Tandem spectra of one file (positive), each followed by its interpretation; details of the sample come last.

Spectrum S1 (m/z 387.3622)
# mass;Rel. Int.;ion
69.070;29;C5H9+
71.086;33;C5H11+
81.070;62;C6H9+
83.086;32;C6H11+
95.086;83;C7H11+
97.101;32;C7H13+
107.086;31;C8H11+
109.101;62;C8H13+
111.117;34;C8H15+
121.101;45;
123.117;29;C9H15+
133.101;34;
135.117;81;C10H15+
147.117;74;C11H15+
149.133;37;C11H17+
161.133;67;C12H17+
175.148;31;C13H19+
369.352;100;C27H45+ (loss of H2O)
Result: Likely formula C27H46O ([M+H]+, ion C27H47O+). Likely class: Steroids and steroid derivatives. Retention time: 0.1 min.
Chance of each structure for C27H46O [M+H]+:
Cholestan-3-One, CC(C)CCCC(C)C1CCC2C3CCC4CC(=O)CCC4(C)C3CCC12C: 0.17
CC(C)CCCC(C)C1CCC2C3CCC4CC(O)CCC45CC35CCC12C: 0.05
something else: 0.78

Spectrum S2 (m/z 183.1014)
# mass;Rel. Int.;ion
67.055;25;C5H7+
71.050;22;C4H7O+
81.070;49;C6H9+
93.070;51;C7H9+ (loss of C3H6O3)
95.049;98;C6H7O+ (loss of C4H8O2)
95.086;65;C7H11+ (loss of C3H4O3)
97.065;40;C6H9O+ (loss of C4H6O2)
99.044;49;C5H7O2+ (loss of C5H8O)
109.101;33;C8H13+ (loss of C2H2O3)
119.085;35;C9H11+ (loss of CH2O2 + H2O)
123.044;100;C7H7O2+ (loss of C3H8O)
123.080;80;
125.060;84;C7H9O2+ (loss of C3H6O)
137.096;69;C9H13O+ (loss of CH2O2)
147.081;29;C10H11O+ (loss of 2 H2O)
155.071;30;C8H11O3+ (loss of C2H4)
165.091;87;C10H13O2+ (loss of H2O)
183.102;38;precursor
Result: Composition C10H15O3+; not identified further. Retention time: 0.1 min.

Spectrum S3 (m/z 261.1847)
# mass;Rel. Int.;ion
57.070;27;C4H9+
71.086;6;C5H11+
81.070;12;C6H9+
90.067;3;
93.070;3;C7H9+
95.086;20;C7H11+
107.085;4;C8H11+
109.101;5;C8H13+
135.117;14;C10H15+
145.101;3;C11H13+
149.133;11;C11H17+
159.963;3;
177.162;3;
182.840;4;
182.917;3;
205.123;13;C13H17O2+ (loss of C4H8)
255.256;3;
261.185;100;precursor
Result: Composition C17H25O2+; not identified further. Retention time: 0.1 min.
Chance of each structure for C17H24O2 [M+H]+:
3-(3,5-ditert-butyl-4-hydroxyphenyl)prop-1-en-1-one, CC(C)(C)c1cc(CC=C=O)cc(C(C)(C)C)c1O: 0.12
something else: 0.88

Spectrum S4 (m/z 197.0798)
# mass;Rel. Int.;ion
57.070;15;C4H9+
67.055;12;C5H7+
73.029;34;C3H5O2+
81.070;39;C6H9+
95.049;26;C6H7O+
95.086;42;C7H11+
107.085;15;C8H11+ (loss of C2H2O4)
109.065;32;C7H9O+ (loss of C3H4O3)
109.101;15;C8H13+ (loss of C2O4)
125.060;28;C7H9O2+ (loss of C3H4O2)
133.102;29;
137.060;43;C8H9O2+ (loss of C2H4O2)
137.096;36;
151.039;100;C8H7O3+ (loss of C2H6O)
151.112;24;
179.070;42;C10H11O3+ (loss of H2O)
179.107;40;
197.080;28;precursor
Result: Composition C10H13O4+; not identified further. Retention time: 0.2 min.
Chance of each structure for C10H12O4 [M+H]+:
Cantharidin, CC12C(=O)OC(=O)C1(C)C1CCC2O1: 0.14
something else: 0.86

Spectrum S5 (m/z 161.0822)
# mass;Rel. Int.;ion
54.034;11;C3H4N+
67.029;6;C3H3N2+ (loss of C5H6N2)
68.050;38;C4H6N+ (loss of C4H3N3)
69.045;7;C3H5N2+ (loss of C5H4N2)
79.029;13;C4H3N2+ (loss of C4H6N2)
92.050;11;C6H6N+ (loss of C2H3N3)
93.045;65;C5H5N2+ (loss of C3H4N2)
95.060;20;C5H7N2+ (loss of C3H2N2)
96.044;26;
107.061;6;C6H7N2+ (loss of C2H2N2)
108.056;7;C5H6N3+ (loss of C3H3N)
111.055;9;
119.060;22;C7H7N2+ (loss of CH2N2)
120.056;94;C6H6N3+ (loss of C2H3N)
121.064;28;C6H7N3+•
134.071;19;C7H8N3+ (loss of HCN)
136.051;5;
161.082;100;precursor
Result: Composition C8H9N4+; not identified further. Retention time: 0.2 min.

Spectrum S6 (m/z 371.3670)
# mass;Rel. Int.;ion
67.055;17;C5H7+
69.070;21;C5H9+
81.070;68;C6H9+
83.086;28;C6H11+
95.086;100;C7H11+
97.101;26;C7H13+
107.086;22;C8H11+
109.101;71;C8H13+
111.117;21;C8H15+
121.101;31;
123.117;40;C9H15+
135.117;45;C10H15+
137.132;19;C10H17+
149.133;57;C11H17+
151.148;16;C11H19+
163.148;33;C12H19+
177.164;21;C13H21+
371.368;45;precursor
Result: Composition C27H47+; not identified further. Retention time: 0.2 min.

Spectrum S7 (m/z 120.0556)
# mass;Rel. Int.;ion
52.019;5;C3H2N+ (loss of C3H4N2)
66.034;3;C4H4N+ (loss of C2H2N2)
68.050;9;
79.029;44;C4H3N2+ (loss of C2H3N)
80.033;1;
91.054;3;
93.045;27;C5H5N2+ (loss of HCN)
93.070;1;
103.054;1;
120.056;100;precursor
Result: Composition C6H6N3+; not identified further. Retention time: 0.2 min.

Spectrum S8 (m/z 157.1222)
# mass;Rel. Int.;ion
55.055;71;C4H7+
57.071;20;C4H9+
69.070;100;C5H9+ (loss of C4H8O2)
71.050;8;C4H7O+ (loss of C5H10O)
79.055;9;C6H7+ (loss of C3H10O2)
81.070;17;C6H9+ (loss of C3H8O2)
83.049;19;C5H7O+ (loss of C4H10O)
83.086;89;C6H11+ (loss of C3H6O2)
93.070;44;C7H9+ (loss of C2H8O2)
95.086;27;C7H11+ (loss of C2H6O2)
97.029;7;
97.065;77;C6H9O+ (loss of C3H8O)
97.101;45;C7H13+ (loss of C2H4O2)
111.080;33;C7H11O+ (loss of C2H6O)
121.101;18;
139.075;24;
139.112;25;C9H15O+ (loss of H2O)
157.123;22;precursor
Result: Likely formula C9H16O2 ([M+H]+, ion C9H17O2+). Likely class: Lactones. Retention time: 0.3 min.
Chance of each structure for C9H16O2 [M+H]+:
Hept-trans-2-en-1-yl acetate, CCCCC=CCOC(C)=O: 0.07
hex-2-en-1-yl propanoate, CCCC=CCOC(=O)CC: 0.06
Delta-nonalactone, CCCCC1CCCC(=O)O1: 0.04
Allyl hexanoate, C=CCOC(=O)CCCCC: 0.03
something else: 0.80

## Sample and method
Organism or sample type: Homo sapiens
Mass spectrometer: Q Exactive
Clinical group: healthy
Material: anal region
Method: C18 positive ESI, Q Exactive
Extract: ethanol-water (9:1)
Title: Amerindians UrbanizationGradient
Accession: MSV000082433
